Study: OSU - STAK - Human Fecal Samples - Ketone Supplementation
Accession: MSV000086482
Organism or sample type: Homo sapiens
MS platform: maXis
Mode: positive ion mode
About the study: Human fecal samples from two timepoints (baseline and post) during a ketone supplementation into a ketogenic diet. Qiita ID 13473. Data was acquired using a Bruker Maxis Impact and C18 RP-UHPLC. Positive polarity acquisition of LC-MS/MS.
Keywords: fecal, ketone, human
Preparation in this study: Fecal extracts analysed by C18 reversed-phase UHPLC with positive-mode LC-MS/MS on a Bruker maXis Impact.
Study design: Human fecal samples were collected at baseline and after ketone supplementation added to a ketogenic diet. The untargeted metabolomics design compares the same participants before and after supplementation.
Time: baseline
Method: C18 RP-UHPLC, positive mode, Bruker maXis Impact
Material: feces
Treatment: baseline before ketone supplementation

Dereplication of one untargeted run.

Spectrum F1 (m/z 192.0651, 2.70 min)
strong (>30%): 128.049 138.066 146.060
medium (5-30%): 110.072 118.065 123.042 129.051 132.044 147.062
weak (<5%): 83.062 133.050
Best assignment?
Formula C10H9NO3, ion [M+H]+. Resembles (2-oxo-2,3-dihydro-1H-indol-3-yl)acetic acid (OC(=O)CC1C(=O)Nc2ccccc21) but not peak for peak; possibly an isomer. The spectrum does not separate it from 2-oxo-1,2,3,4-tetrahydroquinoline-4-carboxylic acid (O=C1CC(C(=O)O)c2ccccc2N1).
Annotated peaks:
  146.060: C9H8NO+ (CH2O2 lost)
  132.044: C8H6NO+ (C2H4O2 lost)
  128.049: C9H6N+ (CH2O2 + H2O lost)
  118.065: C8H8N+ (C2H2O3 lost)

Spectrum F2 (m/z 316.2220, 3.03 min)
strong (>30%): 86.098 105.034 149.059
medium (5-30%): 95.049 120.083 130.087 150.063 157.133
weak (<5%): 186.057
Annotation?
Likely formula C15H29N3O4 ([M+H]+, ion C15H30N3O4+). Confidence 0.95.
Candidates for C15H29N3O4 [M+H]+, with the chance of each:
  Ala-Leu-Leu, CC(C)CC(NC(=O)C(CC(C)C)NC(=O)C(C)N)C(=O)O: 0.12
  Ala-Leu-Ile, CCC(C)C(NC(=O)C(CC(C)C)NC(=O)C(C)N)C(=O)O: 0.05
  Ala-Ile-Ile, CCC(C)C(NC(=O)C(NC(=O)C(C)N)C(C)CC)C(=O)O: 0.04
  Ala-Ile-Leu, CCC(C)C(NC(=O)C(C)N)C(=O)NC(CC(C)C)C(=O)O: 0.04
  other: 0.75
Annotated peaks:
  157.133: C8H17N2O+
  149.059: C9H9O2+
  130.087: C6H12NO2+
  105.034: C7H5O+
  95.049: C6H7O+

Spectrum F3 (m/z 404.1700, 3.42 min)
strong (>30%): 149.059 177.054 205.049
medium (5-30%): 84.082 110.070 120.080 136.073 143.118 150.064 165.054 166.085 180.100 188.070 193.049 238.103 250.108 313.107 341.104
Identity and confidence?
Ion formula C21H26NO7+; adduct and structure open. Confidence 0.99.
Annotated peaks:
  313.107: C18H17O5+ (C3H9NO2 lost)
  250.108: C13H16NO4+
  205.049: C11H9O4+
  193.049: C10H9O4+
  188.070: C11H10NO2+
  177.054: C10H9O3+
  166.085: C9H12NO2+
  165.054: C9H9O3+
  149.059: C9H9O2+
  120.080: C8H10N+
  84.082: C5H10N+

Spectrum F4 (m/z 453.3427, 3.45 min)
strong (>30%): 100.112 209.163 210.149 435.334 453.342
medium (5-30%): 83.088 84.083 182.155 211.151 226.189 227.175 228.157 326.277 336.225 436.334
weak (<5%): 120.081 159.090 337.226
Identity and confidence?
Ion formula C24H45N4O4+; adduct and structure open. Likely class: Lactams. Confidence 1.00.
Annotated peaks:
  453.342: precursor
  435.334: C24H43N4O3+ (H2O lost)
  336.225: C18H30N3O3+
  326.277: C18H36N3O2+
  227.175: C12H23N2O2+
  226.189: C12H24N3O+
  210.149: C12H20NO2+
  209.163: C12H21N2O+
  182.155: C11H20NO+
  159.090: C10H11N2+
  120.081: C8H10N+
  100.112: C6H14N+

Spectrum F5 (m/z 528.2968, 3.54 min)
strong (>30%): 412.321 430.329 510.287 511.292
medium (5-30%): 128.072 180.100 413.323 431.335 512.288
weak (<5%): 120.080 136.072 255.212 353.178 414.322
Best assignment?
Likely formula C27H45NO7S ([M+H]+, ion C27H46NO7S+). Confidence 0.96.
Annotated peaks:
  510.287: C27H44NO6S+ (H2O lost)
  430.329: C27H44NO3+ (H2O4S lost)
  414.322: C23H44NO5+
  412.321: C24H46NO2S+
  180.100: C10H14NO2+

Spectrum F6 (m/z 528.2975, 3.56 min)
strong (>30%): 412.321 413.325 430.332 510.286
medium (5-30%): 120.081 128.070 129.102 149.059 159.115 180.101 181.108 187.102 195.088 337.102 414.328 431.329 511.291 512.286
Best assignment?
Likely formula C27H45NO7S ([M+H]+, ion C27H46NO7S+). Confidence 0.92.
Annotated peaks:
  510.286: C27H44NO6S+ (H2O lost)
  430.332: C27H44NO3+ (H2O4S lost)
  412.321: C24H46NO2S+
  181.108: C7H17O5+
  180.101: C10H14NO2+
  149.059: C9H9O2+
  128.070: C6H10NO2+
  120.081: C8H10N+

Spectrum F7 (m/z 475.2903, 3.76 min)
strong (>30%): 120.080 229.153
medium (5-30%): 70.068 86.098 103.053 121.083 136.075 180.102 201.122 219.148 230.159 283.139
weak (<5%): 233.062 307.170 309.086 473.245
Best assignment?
Likely formula C25H38N4O5 ([M+H]+, ion C25H39N4O5+). Confidence 0.96.
Candidates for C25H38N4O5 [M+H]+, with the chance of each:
  CCC(C)C(NC(=O)C1CCCN1C(=O)C(Cc1ccccc1)NC(=O)C(N)C(C)C)C(=O)O (in silico): 0.12
  CC(C)CC(NC(=O)C1CCCN1C(=O)C(Cc1ccccc1)NC(=O)C(N)C(C)C)C(=O)O (in silico): 0.05
  other: 0.83
Annotated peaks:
  283.139: C12H19N4O4+
  229.153: C11H21N2O3+
  219.148: C13H19N2O+
  201.122: C9H17N2O3+
  180.102: C10H14NO2+
  136.075: C8H10NO+
  120.080: C8H10N+
  103.053: C8H7+

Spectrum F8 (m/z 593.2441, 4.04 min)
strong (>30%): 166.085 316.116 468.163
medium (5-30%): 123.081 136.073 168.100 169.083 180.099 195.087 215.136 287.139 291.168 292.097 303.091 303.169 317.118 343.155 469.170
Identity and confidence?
Formula C33H34F2N2O6 ([M+H]+), rings plus double bonds: 17. No structure assigned.
Annotated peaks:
  468.163: C26H24F2NO5+
  215.136: C11H17F2N2+
  195.087: C7H15O6+
  169.083: C10H11F2+
  168.100: C9H14NO2+
  166.085: C9H12NO2+

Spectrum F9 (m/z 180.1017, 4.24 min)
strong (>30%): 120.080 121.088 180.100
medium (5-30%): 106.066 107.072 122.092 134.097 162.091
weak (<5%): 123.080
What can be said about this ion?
Ion formula C10H14NO2+; adduct and structure open. Confidence 1.00.
Annotated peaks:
  180.100: precursor
  162.091: C10H12NO+ (H2O lost)
  134.097: C9H12N+ (CH2O2 lost)
  120.080: C8H10N+ (C2H4O2 lost)
  106.066: C7H8N+ (C3H6O2 lost)

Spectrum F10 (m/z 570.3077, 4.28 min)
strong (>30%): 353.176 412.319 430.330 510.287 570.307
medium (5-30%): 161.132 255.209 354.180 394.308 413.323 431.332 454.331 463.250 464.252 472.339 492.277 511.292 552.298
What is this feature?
Likely formula C29H47NO8S ([M+H]+, ion C29H48NO8S+). Likely class: Steroids and steroid derivatives. Confidence 0.90.
Annotated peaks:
  570.307: precursor
  552.298: C29H46NO7S+ (H2O lost)
  510.287: C27H44NO6S+ (C2H4O2 lost)
  492.277: C27H42NO5S+ (C2H6O3 lost)
  472.339: C29H46NO4+ (H2O4S lost)
  463.250: C26H39O5S+
  454.331: C26H48NO3S+
  412.319: C27H42NO2+
  394.308: C27H40NO+
  353.176: C19H29O4S+
  255.209: C19H27+
  161.132: C12H17+

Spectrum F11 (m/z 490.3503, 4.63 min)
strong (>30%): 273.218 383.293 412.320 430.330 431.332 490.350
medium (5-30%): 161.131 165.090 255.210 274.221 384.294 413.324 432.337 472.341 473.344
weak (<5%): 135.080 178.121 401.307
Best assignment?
Likely formula C29H47NO5 ([M+H]+, ion C29H48NO5+). Likely class: Steroids and steroid derivatives. Confidence 0.94.
Candidates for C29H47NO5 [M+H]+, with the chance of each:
  CC(=O)OC1CC(CO)CNC12OC1CC3C4CCC5CC(O)CCC5(C)C4CCC3(C)C1C2C (in silico): 0.15
  CC(=O)OC1CCC2(C)C(CCC3C2CCC2(C)C3CC3OC4(NCC(CO)CC4O)C(C)C32)C1 (in silico): 0.03
  other: 0.82
Annotated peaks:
  490.350: precursor
  472.341: C29H46NO4+ (H2O lost)
  430.330: C27H44NO3+ (C2H4O2 lost)
  412.320: C27H42NO2+ (C2H6O3 lost)
  383.293: C26H39O2+
  273.218: C19H29O+
  255.210: C19H27+
  165.090: C10H13O2+
  161.131: C12H17+
  135.080: C9H11O+

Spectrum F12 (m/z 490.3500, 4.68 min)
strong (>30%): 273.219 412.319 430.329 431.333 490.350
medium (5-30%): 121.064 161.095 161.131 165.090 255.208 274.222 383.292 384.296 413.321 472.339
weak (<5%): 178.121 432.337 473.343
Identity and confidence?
Likely formula C29H47NO5 ([M+H]+, ion C29H48NO5+). Confidence 0.94.
Candidates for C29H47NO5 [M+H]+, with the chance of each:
  CC(=O)OC1CC(CO)CNC12OC1CC3C4CCC5CC(O)CCC5(C)C4CCC3(C)C1C2C (in silico): 0.15
  CC(=O)OC1CCC2(C)C(CCC3C2CCC2(C)C3CC3OC4(NCC(CO)CC4O)C(C)C32)C1 (in silico): 0.03
  other: 0.82
Annotated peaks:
  490.350: precursor
  472.339: C29H46NO4+ (H2O lost)
  430.329: C27H44NO3+ (C2H4O2 lost)
  412.319: C27H42NO2+ (C2H6O3 lost)
  383.292: C26H39O2+
  273.219: C19H29O+
  255.208: C19H27+
  178.121: C11H16NO+
  165.090: C10H13O2+
  161.131: C12H17+
  161.095: C11H13O+
  121.064: C8H9O+

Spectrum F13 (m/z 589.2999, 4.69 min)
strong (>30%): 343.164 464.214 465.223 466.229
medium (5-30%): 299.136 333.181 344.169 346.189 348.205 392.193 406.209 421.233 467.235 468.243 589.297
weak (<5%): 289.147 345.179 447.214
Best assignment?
Likely formula C33H40N4O6 ([M+H]+, ion C33H41N4O6+). Confidence 0.97.
Candidates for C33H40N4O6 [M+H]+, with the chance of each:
  C=CC1=C(C)C(CC2=NC(=Cc3[nH]c(CC4NC(=O)C(C)=C4CC)c(C)c3CCC(=O)O)C(CCC(=O)O)=C2C)NC1=O: 0.50
  other: 0.50
Annotated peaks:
  589.297: precursor
  466.229: C26H32N3O5+
  465.223: C28H33O6+
  464.214: C26H30N3O5+
  447.214: C28H31O5+
  348.205: C22H26N3O+
  346.189: C22H24N3O+
  343.164: C19H23N2O4+
  289.147: C11H21N4O5+

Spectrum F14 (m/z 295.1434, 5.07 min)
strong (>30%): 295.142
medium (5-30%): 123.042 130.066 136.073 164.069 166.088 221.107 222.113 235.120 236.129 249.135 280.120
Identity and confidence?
Ion formula C18H19N2O2+; adduct and structure open. Likely class: Indoles and derivatives. Confidence 0.99.
Annotated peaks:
  295.142: precursor
  221.107: C15H13N2+ (C3H6O2 lost)
  130.066: C9H8N+

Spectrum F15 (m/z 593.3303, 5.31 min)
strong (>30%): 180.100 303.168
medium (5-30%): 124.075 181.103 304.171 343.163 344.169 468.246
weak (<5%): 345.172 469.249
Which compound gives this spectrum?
Likely formula C33H44N4O6 ([M+H]+, ion C33H45N4O6+). Confidence 0.99.
Candidates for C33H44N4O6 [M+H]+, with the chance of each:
  Urobilinogen, CCC1=C(C)C(Cc2[nH]c(Cc3[nH]c(CC4NC(=O)C(C)=C4CC)c(C)c3CCC(=O)O)c(CCC(=O)O)c2C)NC1=O: 0.47
  CCC1=C(C)C(Cc2[nH]c(Cc3[nH]c(CC4NC(=O)C(CC)=C4C)c(C)c3CCC(=O)O)c(CCC(=O)O)c2C)NC1=O: 0.14
  other: 0.39
Annotated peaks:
  468.246: C26H34N3O5+
  124.075: C7H10NO+

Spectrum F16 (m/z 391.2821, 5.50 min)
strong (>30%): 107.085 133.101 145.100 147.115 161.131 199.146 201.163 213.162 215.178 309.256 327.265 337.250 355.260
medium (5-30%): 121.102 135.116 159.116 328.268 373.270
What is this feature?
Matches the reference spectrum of 12-Ketolithocholic acid. Formula C24H38O4, ion [M+H]+, structure CC(CCC(=O)O)C1CCC2C3CCC4CC(O)CCC4(C)C3CC(=O)C12C.
Annotated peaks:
  373.270: C24H37O3+ (H2O lost)
  355.260: C24H35O2+ (2 H2O lost)
  337.250: C24H33O+ (3 H2O lost)
  327.265: C23H35O+ (CH2O2 + H2O lost)
  309.256: C23H33+ (CH6O4 lost)
  215.178: C16H23+
  213.162: C16H21+
  201.163: C15H21+
  199.146: C15H19+
  161.131: C12H17+
  159.116: C12H15+
  147.115: C11H15+
  145.100: C11H13+
  135.116: C10H15+
  133.101: C10H13+
  121.102: C9H13+
  107.085: C8H11+

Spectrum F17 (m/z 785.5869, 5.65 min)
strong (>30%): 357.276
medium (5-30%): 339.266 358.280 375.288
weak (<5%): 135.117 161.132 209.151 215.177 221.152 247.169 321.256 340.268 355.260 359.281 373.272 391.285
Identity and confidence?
Ion formula C48H81O8+; adduct and structure open. Likely class: Steroids and steroid derivatives. Confidence 1.00.
Candidates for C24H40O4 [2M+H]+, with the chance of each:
  ChenoDeoxyCholic acid, CC(CCC(=O)O)C1CCC2C3C(O)CC4CC(O)CCC4(C)C3CCC12C: 0.30
  Hyodeoxycholic acid, CC(CCC(=O)O)C1CCC2C3CC(O)C4CC(O)CCC4(C)C3CCC12C: 0.06
  other: 0.64
Annotated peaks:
  375.288: C24H39O3+
  357.276: C24H37O2+
  339.266: C24H35O+
  135.117: C10H15+

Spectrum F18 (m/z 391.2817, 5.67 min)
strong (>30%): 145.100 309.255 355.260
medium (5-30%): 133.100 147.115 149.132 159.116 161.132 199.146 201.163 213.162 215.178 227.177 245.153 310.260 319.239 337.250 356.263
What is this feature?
Putatively 12-Ketolithocholic acid (C24H38O4, [M+H]+): O=C1CC2C(CCC3CC(O)CCC32C)C2CCC(C(C)CCC(=O)O)C12C.
Annotated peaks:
  355.260: C24H35O2+ (2 H2O lost)
  337.250: C24H33O+ (3 H2O lost)
  319.239: C24H31+ (H8O4 lost)
  309.255: C23H33+ (CH6O4 lost)
  245.153: C16H21O2+
  227.177: C17H23+
  215.178: C16H23+
  213.162: C16H21+
  201.163: C15H21+
  199.146: C15H19+
  161.132: C12H17+
  159.116: C12H15+
  149.132: C11H17+
  147.115: C11H15+
  145.100: C11H13+
  133.100: C10H13+

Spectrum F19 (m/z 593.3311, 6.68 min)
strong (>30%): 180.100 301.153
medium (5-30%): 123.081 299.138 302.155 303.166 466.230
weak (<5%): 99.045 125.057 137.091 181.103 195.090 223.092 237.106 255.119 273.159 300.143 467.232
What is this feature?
Likely formula C33H44N4O6 ([M+H]+, ion C33H45N4O6+). Likely class: Tetrapyrroles and derivatives. Confidence 0.95.
Candidates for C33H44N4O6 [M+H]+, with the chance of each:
  Urobilinogen, CCC1=C(C)C(Cc2[nH]c(Cc3[nH]c(CC4NC(=O)C(C)=C4CC)c(C)c3CCC(=O)O)c(CCC(=O)O)c2C)NC1=O: 0.45
  other: 0.55
Annotated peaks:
  467.232: C30H31N2O3+
  466.230: C26H32N3O5+
  303.166: C12H23N4O5+
  301.153: C17H21N2O3+
  300.143: C14H22NO6+
  299.138: C17H19N2O3+
  180.100: C10H14NO2+
  123.081: C8H11O+

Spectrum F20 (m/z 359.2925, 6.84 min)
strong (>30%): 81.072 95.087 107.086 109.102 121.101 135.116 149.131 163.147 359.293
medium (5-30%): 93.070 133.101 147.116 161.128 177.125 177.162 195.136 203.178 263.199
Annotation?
[M+H-H2O]+ of Lithocholic acid (C24H40O3); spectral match. CC(CCC(=O)O)C1CCC2C3CCC4CC(O)CCC4(C)C3CCC12C.
Annotated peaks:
  359.293: precursor
  263.199: C17H27O2+ (C7H12 lost)
  203.178: C15H23+
  195.136: C12H19O2+
  177.162: C13H21+
  163.147: C12H19+
  149.131: C11H17+
  147.116: C11H15+
  135.116: C10H15+
  133.101: C10H13+
  121.101: C9H13+
  109.102: C8H13+
  107.086: C8H11+
  93.070: C7H9+

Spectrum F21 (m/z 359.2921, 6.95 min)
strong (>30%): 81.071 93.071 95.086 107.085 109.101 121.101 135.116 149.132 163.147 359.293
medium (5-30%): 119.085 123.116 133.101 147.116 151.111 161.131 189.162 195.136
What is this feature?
Ion formula C24H39O2+; adduct and structure open. Confidence 1.00.
Annotated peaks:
  359.293: precursor
  189.162: C14H21+
  163.147: C12H19+
  161.131: C12H17+
  151.111: C10H15O+
  149.132: C11H17+
  147.116: C11H15+
  135.116: C10H15+
  133.101: C10H13+
  123.116: C9H15+
  121.101: C9H13+
  119.085: C9H11+
  109.101: C8H13+
  107.085: C8H11+
  95.086: C7H11+
  93.071: C7H9+
  81.071: C6H9+

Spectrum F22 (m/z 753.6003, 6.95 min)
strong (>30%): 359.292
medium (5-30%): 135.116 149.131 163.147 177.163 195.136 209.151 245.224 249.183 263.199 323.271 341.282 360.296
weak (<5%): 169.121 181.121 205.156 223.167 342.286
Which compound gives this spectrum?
Ion formula C48H81O6+; adduct and structure open. Confidence 1.00.
Annotated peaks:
  359.292: C24H39O2+
  341.282: C24H37O+
  323.271: C24H35+
  263.199: C17H27O2+
  249.183: C16H25O2+
  245.224: C18H29+
  223.167: C14H23O2+
  209.151: C13H21O2+
  195.136: C12H19O2+
  181.121: C11H17O2+
  177.163: C13H21+
  163.147: C12H19+
  149.131: C11H17+
  135.116: C10H15+

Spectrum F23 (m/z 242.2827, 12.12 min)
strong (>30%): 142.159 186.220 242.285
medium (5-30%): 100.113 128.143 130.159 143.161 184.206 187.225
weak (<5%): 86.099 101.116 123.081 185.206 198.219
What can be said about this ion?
C16H36N, seen as [M]+; assigned to Tetrabutylammonium, CCCC[N+](CCCC)(CCCC)CCCC. Confidence 0.97.
Candidates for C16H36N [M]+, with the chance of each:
  Tetrabutylammonium, CCCC[N+](CCCC)(CCCC)CCCC: 0.97
  other: 0.03
Annotated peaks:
  242.285: precursor
  186.220: C12H28N+ (C4H8 lost)
  184.206: C12H26N+ (C4H10 lost)
  142.159: C9H20N+
  130.159: C8H20N+
  128.143: C8H18N+
  100.113: C6H14N+
